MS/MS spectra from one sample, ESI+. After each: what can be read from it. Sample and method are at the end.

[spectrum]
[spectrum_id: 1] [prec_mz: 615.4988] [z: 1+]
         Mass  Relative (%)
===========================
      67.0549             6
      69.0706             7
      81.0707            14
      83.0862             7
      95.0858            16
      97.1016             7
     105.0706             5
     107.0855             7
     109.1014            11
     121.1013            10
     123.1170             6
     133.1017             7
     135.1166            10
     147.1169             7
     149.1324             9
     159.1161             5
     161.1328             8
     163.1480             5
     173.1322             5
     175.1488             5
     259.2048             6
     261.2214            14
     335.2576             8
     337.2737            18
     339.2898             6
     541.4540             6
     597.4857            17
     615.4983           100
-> C39H67O5+; most likely C39H66O5 as [M+H]+. No structure assigned. Class: Glycerolipids. (p = 0.95). RT 7.5 min.
Peak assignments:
  615.4983 C39H67O5+ (precursor)
  339.2898 C21H39O3+
  337.2737 C21H37O3+
  335.2576 C21H35O3+
  261.2214 C18H29O+
  175.1488 C13H19+
  173.1322 C13H17+
  163.1480 C12H19+
  161.1328 C12H17+
  159.1161 C12H15+
  149.1324 C11H17+
  147.1169 C11H15+
  135.1166 C10H15+
  133.1017 C10H13+
  123.1170 C9H15+
  121.1013 C9H13+
  109.1014 C8H13+
  107.0855 C8H11+
  105.0706 C8H9+
  97.1016 C7H13+
  95.0858 C7H11+
  83.0862 C6H11+
  81.0707 C6H9+
  69.0706 C5H9+
  67.0549 C5H7+

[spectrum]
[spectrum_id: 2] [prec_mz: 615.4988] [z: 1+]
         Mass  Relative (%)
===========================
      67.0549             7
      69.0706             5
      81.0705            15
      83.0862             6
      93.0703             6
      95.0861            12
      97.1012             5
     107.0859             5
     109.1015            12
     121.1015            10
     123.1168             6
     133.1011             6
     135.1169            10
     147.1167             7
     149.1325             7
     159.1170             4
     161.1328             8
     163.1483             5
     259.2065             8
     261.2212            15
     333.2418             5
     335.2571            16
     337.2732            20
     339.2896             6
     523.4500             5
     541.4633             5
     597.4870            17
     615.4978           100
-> Best ion formula, uncertain: C39H67O5+. RT 7.5 min.
Peak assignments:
  615.4978 C39H67O5+ (precursor)
  597.4870 C39H65O4+ (H2O lost)
  541.4633 C36H61O3+ (C3H6O2 lost)
  523.4500 C36H59O2+ (C3H8O3 lost)
  339.2896 C21H39O3+
  337.2732 C21H37O3+
  335.2571 C21H35O3+
  333.2418 C21H33O3+
  261.2212 C18H29O+
  259.2065 C18H27O+
  163.1483 C12H19+
  161.1328 C12H17+
  159.1170 C12H15+
  149.1325 C11H17+
  147.1167 C11H15+
  135.1169 C10H15+
  133.1011 C10H13+
  123.1168 C9H15+
  121.1015 C9H13+
  109.1015 C8H13+
  107.0859 C8H11+
  97.1012 C7H13+
  95.0861 C7H11+
  93.0703 C7H9+
  83.0862 C6H11+
  81.0705 C6H9+
  69.0706 C5H9+
  67.0549 C5H7+

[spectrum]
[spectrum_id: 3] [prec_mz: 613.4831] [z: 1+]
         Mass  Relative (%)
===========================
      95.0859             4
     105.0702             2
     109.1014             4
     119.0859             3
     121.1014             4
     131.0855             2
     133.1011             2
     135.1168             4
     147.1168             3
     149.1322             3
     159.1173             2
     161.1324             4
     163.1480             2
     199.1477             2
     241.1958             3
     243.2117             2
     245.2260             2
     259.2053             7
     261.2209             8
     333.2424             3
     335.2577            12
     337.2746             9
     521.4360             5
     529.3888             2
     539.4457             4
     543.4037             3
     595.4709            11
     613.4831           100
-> C39H65O5+; most likely C39H64O5 as [M+H]+. No structure assigned. (p = 0.94). RT 7.6 min.
Peak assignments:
  613.4831 C39H65O5+ (precursor)
  595.4709 C39H63O4+ (H2O lost)
  543.4037 C34H55O5+ (C5H10 lost)
  539.4457 C36H59O3+ (C3H6O2 lost)
  529.3888 C33H53O5+ (C6H12 lost)
  521.4360 C36H57O2+ (C3H8O3 lost)
  337.2746 C21H37O3+
  335.2577 C21H35O3+
  333.2424 C21H33O3+
  261.2209 C18H29O+
  259.2053 C18H27O+
  245.2260 C18H29+
  243.2117 C18H27+
  241.1958 C18H25+
  199.1477 C15H19+
  163.1480 C12H19+
  161.1324 C12H17+
  159.1173 C12H15+
  149.1322 C11H17+
  147.1168 C11H15+
  135.1168 C10H15+
  133.1011 C10H13+
  131.0855 C10H11+
  121.1014 C9H13+
  119.0859 C9H11+
  109.1014 C8H13+
  105.0702 C8H9+
  95.0859 C7H11+

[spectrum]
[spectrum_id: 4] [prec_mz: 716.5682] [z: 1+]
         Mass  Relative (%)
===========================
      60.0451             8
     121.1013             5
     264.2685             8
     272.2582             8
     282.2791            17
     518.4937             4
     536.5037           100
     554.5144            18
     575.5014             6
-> Level 3: related to HexCer 34:0;O4, with -H2O (-18.0106 Da). 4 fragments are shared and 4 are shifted. Ion formula C40H78NO9+. The formula is firmer than the structure. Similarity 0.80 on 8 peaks. RT 7.6 min.
Peak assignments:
  536.5037 C34H66NO3+ (C6H12O6 lost)
  518.4937 C34H64NO2+ (C6H14O7 lost)
  282.2791 C18H36NO+
  272.2582 C16H34NO2+
  264.2685 C18H34N+

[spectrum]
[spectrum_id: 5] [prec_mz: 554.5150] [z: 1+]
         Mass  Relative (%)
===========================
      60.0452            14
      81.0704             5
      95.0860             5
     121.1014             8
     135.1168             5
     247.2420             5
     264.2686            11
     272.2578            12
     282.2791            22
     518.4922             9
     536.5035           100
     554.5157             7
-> The ion is C34H68NO4+. Class: Sphingolipids. (p = 1.00). RT 7.6 min.
Peak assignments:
  554.5157 C34H68NO4+ (precursor)
  536.5035 C34H66NO3+ (H2O lost)
  518.4922 C34H64NO2+ (2 H2O lost)
  282.2791 C18H36NO+
  272.2578 C16H34NO2+
  264.2686 C18H34N+
  247.2420 C18H31+
  135.1168 C10H15+
  121.1014 C9H13+
  95.0860 C7H11+
  81.0704 C6H9+
  60.0452 C2H6NO+

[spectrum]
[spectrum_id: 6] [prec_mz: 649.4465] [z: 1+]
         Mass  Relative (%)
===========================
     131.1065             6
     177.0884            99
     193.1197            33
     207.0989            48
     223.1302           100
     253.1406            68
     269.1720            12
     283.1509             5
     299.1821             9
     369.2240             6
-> No confident match or formula. RT 7.6 min.

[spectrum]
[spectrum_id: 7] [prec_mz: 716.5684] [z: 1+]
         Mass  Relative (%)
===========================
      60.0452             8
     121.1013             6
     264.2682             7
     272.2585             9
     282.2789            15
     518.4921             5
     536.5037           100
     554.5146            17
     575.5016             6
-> Level 3: related to HexCer 34:0;O4, with -H2O (-18.0106 Da). 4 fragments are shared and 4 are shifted. Ion formula C40H78NO9+. The link is tentative. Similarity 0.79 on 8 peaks. RT 7.5 min.
Peak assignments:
  536.5037 C34H66NO3+ (C6H12O6 lost)
  518.4921 C34H64NO2+ (C6H14O7 lost)
  282.2789 C18H36NO+
  272.2585 C16H34NO2+
  264.2682 C18H34N+

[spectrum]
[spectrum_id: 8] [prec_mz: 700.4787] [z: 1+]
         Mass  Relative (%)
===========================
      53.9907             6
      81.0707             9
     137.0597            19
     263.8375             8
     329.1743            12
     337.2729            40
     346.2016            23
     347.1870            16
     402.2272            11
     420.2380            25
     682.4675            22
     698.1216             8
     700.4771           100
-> Best ion formula, uncertain: C41H66NO8+. (p = 0.64). RT 7.5 min.
Peak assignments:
  700.4771 C41H66NO8+ (precursor)
  682.4675 C41H64NO7+ (H2O lost)
  420.2380 C23H34NO6+
  402.2272 C23H32NO5+
  347.1870 C23H25NO2+•
  346.2016 C20H28NO4+
  337.2729 C21H37O3+
  329.1743 C20H25O4+
  137.0597 C8H9O2+
  81.0707 C6H9+

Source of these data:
Organism: Celosia argentea
Mass spectrometer: Orbitrap Fusion
Setting: botanical garden, adult live plants
Material: flower
Dataset: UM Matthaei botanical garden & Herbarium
